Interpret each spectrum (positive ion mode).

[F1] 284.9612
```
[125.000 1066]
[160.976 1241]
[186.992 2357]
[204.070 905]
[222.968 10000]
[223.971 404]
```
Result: Putatively Tris(2-chloroethyl) phosphate (C6H12Cl3O4P, [M+H]+): O=P(OCCCl)(OCCCl)OCCCl. Class: Organic phosphoric acids and derivatives. It comes off at 28.4 min.

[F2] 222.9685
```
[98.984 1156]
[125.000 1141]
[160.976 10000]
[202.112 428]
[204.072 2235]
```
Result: Composition C4H10Cl2O4P+; not identified further. May be an in-source fragment. Estimated probability 0.95. It comes off at 28.4 min.

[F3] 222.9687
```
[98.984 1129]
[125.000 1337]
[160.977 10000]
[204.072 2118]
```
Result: Composition C4H10Cl2O4P+; not identified further. May be an in-source fragment. Estimated probability 0.95. It comes off at 28.5 min.

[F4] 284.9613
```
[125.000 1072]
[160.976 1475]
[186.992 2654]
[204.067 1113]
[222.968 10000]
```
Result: Neutral formula C6H12Cl3O4P ([M+H]+); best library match Tris(2-chloroethyl) phosphate, SMILES O=P(OCCCl)(OCCCl)OCCCl. A positional isomer or stereoisomer could give the same spectrum. Belongs to Organic phosphoric acids and derivatives. It comes off at 28.6 min.

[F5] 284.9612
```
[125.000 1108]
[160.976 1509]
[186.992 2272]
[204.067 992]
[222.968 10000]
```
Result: Putatively Tris(2-chloroethyl) phosphate (C6H12Cl3O4P, [M+H]+): C(Cl)COP(=O)(OCCCl)OCCCl No standard was run, so an isomer is possible. Class: Organic acids and derivatives > Organic phosphoric acids and derivatives. It comes off at 28.7 min.

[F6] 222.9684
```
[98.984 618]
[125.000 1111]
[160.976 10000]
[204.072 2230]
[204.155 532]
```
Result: Composition C4H10Cl2O4P+; not identified further. May be an in-source fragment. Estimated probability 0.95. It comes off at 28.7 min.

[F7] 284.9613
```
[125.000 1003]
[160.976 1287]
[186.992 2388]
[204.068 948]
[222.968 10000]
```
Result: Level 2: Tris(2-chloroethyl) phosphate | C6H12Cl3O4P | [M+H]+ | ClCCOP(=O)(OCCCl)OCCCl Regioisomers cannot be ruled out by MS2. Class: Organic acids and derivatives > Organic phosphoric acids and derivatives. It comes off at 28.7 min.

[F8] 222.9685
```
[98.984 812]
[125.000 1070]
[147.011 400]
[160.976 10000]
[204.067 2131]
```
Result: Composition C4H10Cl2O4P+; not identified further. May be an in-source fragment. Estimated probability 0.95. It comes off at 28.8 min.

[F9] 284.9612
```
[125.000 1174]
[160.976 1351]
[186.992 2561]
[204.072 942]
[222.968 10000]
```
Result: [M+H]+ of Tris(2-chloroethyl) phosphate (C6H12Cl3O4P); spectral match. ClCCOP(=O)(OCCCl)OCCCl. (Organic acids and derivatives > Organic phosphoric acids and derivatives). It comes off at 28.9 min.

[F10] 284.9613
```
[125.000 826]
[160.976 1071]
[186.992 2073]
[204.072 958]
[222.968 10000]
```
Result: Level 2: Tris(2-chloroethyl) phosphate | C6H12Cl3O4P | [M+H]+ | O=P(OCCCl)(OCCCl)OCCCl. Class: Organic acids and derivatives / Organic phosphoric acids and derivatives. It comes off at 29.0 min.

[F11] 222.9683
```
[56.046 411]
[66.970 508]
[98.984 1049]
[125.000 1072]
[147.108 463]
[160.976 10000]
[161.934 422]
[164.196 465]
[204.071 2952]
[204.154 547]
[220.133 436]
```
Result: Composition C4H10Cl2O4P+; not identified further. May be an in-source fragment. Estimated probability 0.95. It comes off at 29.6 min.

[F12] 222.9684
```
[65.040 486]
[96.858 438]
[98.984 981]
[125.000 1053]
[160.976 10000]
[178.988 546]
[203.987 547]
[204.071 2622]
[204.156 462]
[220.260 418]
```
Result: Composition C4H10Cl2O4P+; not identified further. May be an in-source fragment. Estimated probability 0.95. It comes off at 29.7 min.

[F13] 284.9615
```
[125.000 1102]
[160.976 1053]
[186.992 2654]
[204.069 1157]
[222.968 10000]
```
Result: [M+H]+ of Tris(2-chloroethyl) phosphate (C6H12Cl3O4P); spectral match. O(CCCl)P(=O)(OCCCl)OCCCl. Belongs to Organic phosphoric acids and derivatives. It comes off at 29.7 min.

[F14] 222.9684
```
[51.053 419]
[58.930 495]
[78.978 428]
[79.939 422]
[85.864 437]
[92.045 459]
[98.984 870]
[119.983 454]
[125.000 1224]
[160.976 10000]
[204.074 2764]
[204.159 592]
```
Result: Composition C4H10Cl2O4P+; not identified further. May be an in-source fragment. Estimated probability 0.95. It comes off at 29.7 min.

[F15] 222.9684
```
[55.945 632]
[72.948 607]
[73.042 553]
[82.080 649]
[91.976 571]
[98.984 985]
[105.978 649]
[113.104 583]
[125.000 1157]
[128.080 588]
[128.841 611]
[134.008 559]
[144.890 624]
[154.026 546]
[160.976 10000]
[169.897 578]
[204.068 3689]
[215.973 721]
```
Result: Composition C4H10Cl2O4P+; not identified further. May be an in-source fragment. Estimated probability 0.95. It comes off at 31.1 min.

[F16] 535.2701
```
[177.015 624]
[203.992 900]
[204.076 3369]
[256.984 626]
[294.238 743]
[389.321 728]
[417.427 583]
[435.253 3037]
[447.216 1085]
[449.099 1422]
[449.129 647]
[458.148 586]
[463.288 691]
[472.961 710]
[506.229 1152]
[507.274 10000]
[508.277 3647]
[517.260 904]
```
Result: No annotation. It comes off at 32.9 min.

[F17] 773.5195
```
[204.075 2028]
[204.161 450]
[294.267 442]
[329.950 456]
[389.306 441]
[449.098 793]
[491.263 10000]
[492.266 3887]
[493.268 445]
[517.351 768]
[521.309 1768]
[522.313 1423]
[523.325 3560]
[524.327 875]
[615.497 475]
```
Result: Unassigned. It comes off at 34.8 min.

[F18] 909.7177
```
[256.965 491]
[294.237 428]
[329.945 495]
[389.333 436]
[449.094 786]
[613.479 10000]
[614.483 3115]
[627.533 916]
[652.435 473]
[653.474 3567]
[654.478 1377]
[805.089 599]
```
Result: No confident match or formula. It comes off at 35.9 min.

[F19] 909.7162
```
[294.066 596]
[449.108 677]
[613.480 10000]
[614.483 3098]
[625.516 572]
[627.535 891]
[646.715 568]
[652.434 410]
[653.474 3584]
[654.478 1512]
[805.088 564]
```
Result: Not annotated. It comes off at 36.0 min.

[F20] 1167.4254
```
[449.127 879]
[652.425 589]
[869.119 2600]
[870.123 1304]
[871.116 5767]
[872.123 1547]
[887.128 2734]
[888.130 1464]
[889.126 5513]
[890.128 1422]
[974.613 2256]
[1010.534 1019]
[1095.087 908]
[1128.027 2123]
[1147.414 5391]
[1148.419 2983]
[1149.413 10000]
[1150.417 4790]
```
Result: No annotation. It comes off at 36.8 min.

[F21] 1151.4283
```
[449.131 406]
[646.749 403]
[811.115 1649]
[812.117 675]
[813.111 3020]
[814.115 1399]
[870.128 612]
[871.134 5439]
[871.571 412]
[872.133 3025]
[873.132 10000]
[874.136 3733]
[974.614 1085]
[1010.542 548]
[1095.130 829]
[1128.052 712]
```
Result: Unassigned. It comes off at 37.3 min.

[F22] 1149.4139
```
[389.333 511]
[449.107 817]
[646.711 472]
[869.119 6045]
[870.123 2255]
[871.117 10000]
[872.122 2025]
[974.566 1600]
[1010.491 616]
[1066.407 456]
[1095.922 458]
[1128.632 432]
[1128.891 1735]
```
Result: No annotation. It comes off at 37.4 min.

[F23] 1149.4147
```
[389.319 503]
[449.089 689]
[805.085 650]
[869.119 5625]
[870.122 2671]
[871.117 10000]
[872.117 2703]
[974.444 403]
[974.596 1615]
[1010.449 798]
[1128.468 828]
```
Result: Unassigned. It comes off at 37.5 min.

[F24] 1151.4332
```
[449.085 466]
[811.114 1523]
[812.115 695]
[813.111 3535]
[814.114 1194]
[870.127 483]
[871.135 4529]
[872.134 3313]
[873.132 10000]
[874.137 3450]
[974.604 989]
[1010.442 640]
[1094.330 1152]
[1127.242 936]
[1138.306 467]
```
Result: No annotation. It comes off at 37.5 min.

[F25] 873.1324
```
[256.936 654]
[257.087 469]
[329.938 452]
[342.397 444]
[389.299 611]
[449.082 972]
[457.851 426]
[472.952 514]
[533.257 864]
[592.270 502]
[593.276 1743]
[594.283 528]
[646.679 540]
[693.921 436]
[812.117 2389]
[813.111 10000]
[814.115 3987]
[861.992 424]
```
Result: Unknown. It comes off at 37.5 min.

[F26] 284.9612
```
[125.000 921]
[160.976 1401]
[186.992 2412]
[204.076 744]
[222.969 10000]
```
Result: Tris(2-chloroethyl) phosphate, C6H12Cl3O4P, [M+H]+, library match (level 2). SMILES O=P(OCCCl)(OCCCl)OCCCl. (Organic phosphoric acids and derivatives). It comes off at 38.1 min.

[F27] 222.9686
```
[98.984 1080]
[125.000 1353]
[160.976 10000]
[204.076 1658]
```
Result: Composition C4H10Cl2O4P+; not identified further. May be an in-source fragment. Estimated probability 0.95. It comes off at 38.1 min.

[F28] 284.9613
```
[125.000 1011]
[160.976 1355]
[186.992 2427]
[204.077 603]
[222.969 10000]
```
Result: C6H12Cl3O4P, seen as [M+H]+. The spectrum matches Tris(2-chloroethyl) phosphate, O=P(OCCCl)(OCCCl)OCCCl (MSI level 2). No standard was run, so an isomer is possible. Class: Organic acids and derivatives > Organic phosphoric acids and derivatives. It comes off at 38.1 min.

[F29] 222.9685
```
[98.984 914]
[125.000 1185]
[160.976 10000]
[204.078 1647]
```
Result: Composition C4H10Cl2O4P+; not identified further. May be an in-source fragment. Estimated probability 0.95. It comes off at 38.1 min.

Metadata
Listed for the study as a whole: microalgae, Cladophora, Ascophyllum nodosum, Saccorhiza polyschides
Instrument: LTQ Orbitrap
Preparation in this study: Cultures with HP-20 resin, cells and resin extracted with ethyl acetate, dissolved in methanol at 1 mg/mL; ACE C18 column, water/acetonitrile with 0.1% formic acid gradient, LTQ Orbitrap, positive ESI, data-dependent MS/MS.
Extract: ethyl acetate
Strain: CCAP 66-1A
Material: microalgal culture extract
Data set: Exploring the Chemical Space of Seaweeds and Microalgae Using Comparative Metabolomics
